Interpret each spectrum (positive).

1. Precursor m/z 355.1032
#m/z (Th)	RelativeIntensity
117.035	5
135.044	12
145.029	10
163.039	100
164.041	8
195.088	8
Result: [M+H]+, C16H18O9, O=C(C=Cc1ccc(O)c(O)c1)OC1CC(O)(C(=O)O)CC(O)C1O, Chlorogenic Acid [level 2] Alternative with the same formula: Cryptochlorogenic acid (O=C(C=Cc1ccc(O)c(O)c1)OC1C(O)CC(O)(C(=O)O)CC1O). tR 111 s.

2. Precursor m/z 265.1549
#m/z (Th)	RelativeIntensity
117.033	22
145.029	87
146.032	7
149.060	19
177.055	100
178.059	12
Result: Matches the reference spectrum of Feruloylputrescine. Formula C14H20N2O3, ion [M+H]+, structure COc1cc(C=CC(=O)NCCCCN)ccc1O. tR 117 s.

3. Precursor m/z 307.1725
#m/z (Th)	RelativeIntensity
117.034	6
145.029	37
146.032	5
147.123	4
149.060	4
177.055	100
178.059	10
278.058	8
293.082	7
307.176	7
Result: Not annotated. tR 187 s.

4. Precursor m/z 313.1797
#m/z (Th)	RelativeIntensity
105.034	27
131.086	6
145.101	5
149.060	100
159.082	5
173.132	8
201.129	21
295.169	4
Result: Peaks explained: 173.132 C13H17+, 149.060 C9H9O2+, 105.034 C7H5O+. Composition C20H25O3+; not identified further. Confidence 1.00. tR 400 s.

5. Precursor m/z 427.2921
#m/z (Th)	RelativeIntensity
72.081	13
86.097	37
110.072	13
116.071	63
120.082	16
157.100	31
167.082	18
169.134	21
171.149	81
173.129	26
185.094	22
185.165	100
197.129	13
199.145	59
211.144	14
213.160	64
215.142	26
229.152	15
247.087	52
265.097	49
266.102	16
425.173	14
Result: Ion C21H39N4O5+, likely [M+H]+ of C21H38N4O5; structure open. Confidence 0.95. tR 221 s.

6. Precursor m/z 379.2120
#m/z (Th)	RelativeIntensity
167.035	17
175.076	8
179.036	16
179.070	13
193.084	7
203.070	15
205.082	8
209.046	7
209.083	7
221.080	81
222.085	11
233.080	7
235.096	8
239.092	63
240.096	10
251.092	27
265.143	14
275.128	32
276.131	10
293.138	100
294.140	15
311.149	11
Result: Assigned ions: 293.138 C16H21O5+, 275.128 C16H19O4+, 251.092 C13H15O5+, 239.092 C12H15O5+, 221.080 C12H13O4+, 203.070 C12H11O3+. Ion C21H31O6+, likely [M+H]+ of C21H30O6; structure open. Confidence 0.94. tR 344 s.

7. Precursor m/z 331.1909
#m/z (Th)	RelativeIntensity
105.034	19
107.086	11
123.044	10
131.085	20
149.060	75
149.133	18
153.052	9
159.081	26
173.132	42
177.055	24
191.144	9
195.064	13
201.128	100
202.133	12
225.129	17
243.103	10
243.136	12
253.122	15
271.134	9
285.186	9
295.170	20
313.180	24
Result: Main product ions: 201.128 C14H17O+, 173.132 C13H17+, 149.060 C9H9O2+. Composition C20H27O4+; not identified further. Confidence 0.99. tR 398 s.

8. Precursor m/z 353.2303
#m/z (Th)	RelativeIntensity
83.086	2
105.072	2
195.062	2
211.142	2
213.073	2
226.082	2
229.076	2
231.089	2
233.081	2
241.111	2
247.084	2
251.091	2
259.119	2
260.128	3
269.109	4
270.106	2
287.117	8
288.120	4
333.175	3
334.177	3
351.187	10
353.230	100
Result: Unknown. tR 311 s.

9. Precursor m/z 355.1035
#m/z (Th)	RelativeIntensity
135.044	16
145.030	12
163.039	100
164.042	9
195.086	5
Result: Characteristic ions: 163.039 caffeoyl acylium. [M+H]+ of Chlorogenic Acid (C16H18O9); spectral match. O=C(C=Cc1ccc(O)c(O)c1)OC1CC(O)(C(=O)O)CC(O)C1O Alternative with the same formula: Cryptochlorogenic acid (O=C(C=Cc1ccc(O)c(O)c1)OC1C(O)CC(O)(C(=O)O)CC1O). (Organic oxygen compounds / Organooxygen compounds). tR 126 s.

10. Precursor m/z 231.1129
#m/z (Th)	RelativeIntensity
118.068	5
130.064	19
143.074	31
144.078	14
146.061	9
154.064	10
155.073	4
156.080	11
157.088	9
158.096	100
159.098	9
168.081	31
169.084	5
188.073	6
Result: Assigned ions: 168.081 C12H10N+, 158.096 C11H12N+, 156.080 C11H10N+. Level 2: Tetrahydroharman-3-carboxylic acid | C13H14N2O2 | [M+H]+ | CC1NC(C(=O)O)Cc2c1[nH]c1ccccc21. tR 104 s.

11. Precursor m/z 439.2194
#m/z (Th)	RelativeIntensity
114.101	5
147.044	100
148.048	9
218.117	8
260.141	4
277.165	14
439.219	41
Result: Main product ions: 277.165 C13H25O6+, 147.044 C9H7O2+. Ion C20H31N4O7+, likely [M+H]+ of C20H30N4O7; structure open. Class: Organooxygen compounds. Confidence 0.97. tR 71 s.
Ranked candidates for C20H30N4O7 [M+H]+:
- N=C(N)NCCCCNC(=O)C=Cc1ccc(OC2OC(CO)C(O)C(O)C2O)cc1 (in silico), p=0.21
- other, p=0.79

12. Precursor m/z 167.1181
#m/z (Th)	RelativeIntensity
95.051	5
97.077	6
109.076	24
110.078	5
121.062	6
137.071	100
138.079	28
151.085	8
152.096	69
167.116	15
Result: Ion C9H15N2O+, likely [M+H]+ of C9H14N2O; structure open. Class: Diazines. Confidence 0.96. tR 226 s.
Ranked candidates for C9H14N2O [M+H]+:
- CCC(C)c1nccnc1OC, p=0.49
- other, p=0.51

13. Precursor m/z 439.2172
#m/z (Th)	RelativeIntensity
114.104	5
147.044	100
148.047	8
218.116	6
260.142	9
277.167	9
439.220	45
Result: Ion C20H31N4O7+, likely [M+H]+ of C20H30N4O7; structure open. Confidence 0.94. tR 63 s.
Ranked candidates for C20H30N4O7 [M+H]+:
- N=C(N)NCCCCNC(=O)C=Cc1ccc(OC2OC(CO)C(O)C(O)C2O)cc1 (in silico), p=0.20
- other, p=0.80

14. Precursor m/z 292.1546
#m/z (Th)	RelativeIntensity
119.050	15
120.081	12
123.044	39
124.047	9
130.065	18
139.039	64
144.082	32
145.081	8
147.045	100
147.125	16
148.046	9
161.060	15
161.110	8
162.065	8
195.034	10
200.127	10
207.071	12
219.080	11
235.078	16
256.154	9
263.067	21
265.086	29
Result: Composition C16H22NO4+; not identified further. Confidence 0.97. tR 183 s.

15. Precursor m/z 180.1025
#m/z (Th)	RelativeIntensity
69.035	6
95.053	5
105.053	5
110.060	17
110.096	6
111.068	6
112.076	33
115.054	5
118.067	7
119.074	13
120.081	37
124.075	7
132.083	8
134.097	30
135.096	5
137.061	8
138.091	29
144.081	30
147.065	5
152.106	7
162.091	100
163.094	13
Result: Main product ions: 162.091 C10H12NO+, 134.097 C9H12N+, 120.081 C8H10N+, 112.076 C6H10NO+. Ion C10H14NO2+, likely [M+H]+ of C10H13NO2; structure open. Confidence 0.96. tR 190 s.

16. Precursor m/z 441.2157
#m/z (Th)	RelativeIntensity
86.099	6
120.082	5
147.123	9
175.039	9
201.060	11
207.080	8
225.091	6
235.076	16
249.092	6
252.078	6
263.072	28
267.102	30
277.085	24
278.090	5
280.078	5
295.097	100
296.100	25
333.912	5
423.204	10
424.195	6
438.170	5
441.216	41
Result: No confident match or formula. tR 253 s.

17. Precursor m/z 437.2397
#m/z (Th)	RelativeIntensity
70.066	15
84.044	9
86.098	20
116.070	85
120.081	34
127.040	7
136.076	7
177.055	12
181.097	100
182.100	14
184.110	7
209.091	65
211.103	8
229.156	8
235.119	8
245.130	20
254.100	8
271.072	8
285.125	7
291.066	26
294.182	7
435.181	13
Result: Ion C21H33N4O6+, likely [M+H]+ of C21H32N4O6; structure open. Class: Polypeptides. Confidence 0.91. tR 222 s.
Ranked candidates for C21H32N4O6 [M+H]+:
- CC(C)CC(NC(=O)C1CCCN1C(=O)C1CCC(=O)N1)C(=O)N1CCCC1C(=O)O (in silico), p=0.07
- CCC(C)C(NC(=O)C1CCCN1C(=O)C1CCC(=O)N1)C(=O)N1CCCC1C(=O)O (in silico), p=0.05
- other, p=0.88

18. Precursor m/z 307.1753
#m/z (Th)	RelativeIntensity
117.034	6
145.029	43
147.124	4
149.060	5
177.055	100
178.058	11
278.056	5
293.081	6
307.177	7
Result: C15H22N4O3, [M+H]+: Feruloyl agmatine or an isomer (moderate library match). COc1cc(C=CC(=O)NCCCCN=C(N)N)ccc1O. Class: Phenylpropanoids and polyketides / Cinnamic acids and derivatives. tR 191 s.

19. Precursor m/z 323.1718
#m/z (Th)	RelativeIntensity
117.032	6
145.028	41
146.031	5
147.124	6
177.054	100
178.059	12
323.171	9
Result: Ion C15H23N4O4+, likely [M+H]+ of C15H22N4O4; structure open. Class: Cinnamic acids and derivatives. Confidence 0.98. tR 141 s.
Ranked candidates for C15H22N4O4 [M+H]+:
- COc1cc(C=CC(=O)NCCC(O)CNC(=N)N)ccc1O (in silico), p=0.11
- COc1cc(C=CC(=O)NCC(O)CCNC(=N)N)ccc1O (in silico), p=0.03
- other, p=0.86

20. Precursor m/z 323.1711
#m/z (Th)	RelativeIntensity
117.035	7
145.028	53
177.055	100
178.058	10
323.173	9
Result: Ion C15H23N4O4+, likely [M+H]+ of C15H22N4O4; structure open. Class: Cinnamic acids and derivatives. Confidence 0.98. tR 107 s.
Ranked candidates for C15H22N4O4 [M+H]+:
- COc1cc(C=CC(=O)NCCC(O)CNC(=N)N)ccc1O (in silico), p=0.11
- COc1cc(C=CC(=O)NCC(O)CCNC(=N)N)ccc1O (in silico), p=0.03
- other, p=0.86

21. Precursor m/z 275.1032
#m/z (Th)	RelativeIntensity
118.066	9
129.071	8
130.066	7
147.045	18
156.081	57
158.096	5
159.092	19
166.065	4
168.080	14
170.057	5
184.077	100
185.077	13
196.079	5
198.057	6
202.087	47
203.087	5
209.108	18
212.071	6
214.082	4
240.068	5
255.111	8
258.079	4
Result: Formula only (level 4): C14H14N2O4, [M+H]+. tR 181 s.

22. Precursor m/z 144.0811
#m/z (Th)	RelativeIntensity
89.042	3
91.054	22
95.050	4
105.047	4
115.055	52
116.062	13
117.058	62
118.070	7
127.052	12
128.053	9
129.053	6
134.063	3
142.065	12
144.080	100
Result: Composition C10H10N+; not identified further. Class: Indoles and derivatives. Confidence 1.00. tR 231 s.

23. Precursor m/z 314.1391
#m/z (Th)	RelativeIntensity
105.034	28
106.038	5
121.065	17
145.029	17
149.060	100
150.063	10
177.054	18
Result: Composition C18H20NO4+; not identified further. Class: Phenols. Confidence 1.00. tR 267 s.

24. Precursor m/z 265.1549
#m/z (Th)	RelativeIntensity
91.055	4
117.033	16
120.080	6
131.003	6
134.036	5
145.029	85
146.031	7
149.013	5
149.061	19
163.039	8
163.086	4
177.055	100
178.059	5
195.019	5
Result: Characteristic ions: 177.055 feruloyl acylium. C14H20N2O3, [M+H]+: Feruloylputrescine or an isomer (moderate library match). COc1cc(C=CC(=O)NCCCCN)ccc1O. tR 102 s.

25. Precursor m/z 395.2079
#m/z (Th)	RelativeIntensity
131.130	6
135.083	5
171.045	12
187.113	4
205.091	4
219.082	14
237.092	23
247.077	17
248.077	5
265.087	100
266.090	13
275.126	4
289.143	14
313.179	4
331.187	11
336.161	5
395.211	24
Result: Ion C22H27N4O3+, likely [M+H]+ of C22H26N4O3; structure open. Confidence 0.94. tR 252 s.
Ranked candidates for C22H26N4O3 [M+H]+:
- NC(N)=NCCCCNC(=O)C=Cc1ccc2c(c1)CC(c1ccc(O)cc1)O2, p=0.07
- N=C(N)NCCCCNC(=O)C=Cc1ccc(O)c(C=Cc2ccc(O)cc2)c1 (in silico), p=0.06
- N=C(N)NCCCCNC(=O)C(C=Cc1ccc(O)cc1)=Cc1ccc(O)cc1 (in silico), p=0.05
- other, p=0.82

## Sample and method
Source given for the study: food fermentation metagenome
Instrument: maXis
Preparation in this study: Ethanol extraction of fermented liquids; C18 reversed-phase UHPLC, Bruker maXis Impact, positive polarity LC-MS/MS.
Method: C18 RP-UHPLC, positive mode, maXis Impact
Extract: ethanol
Data set: GFOP - Food - Plate3 fermentedLQ
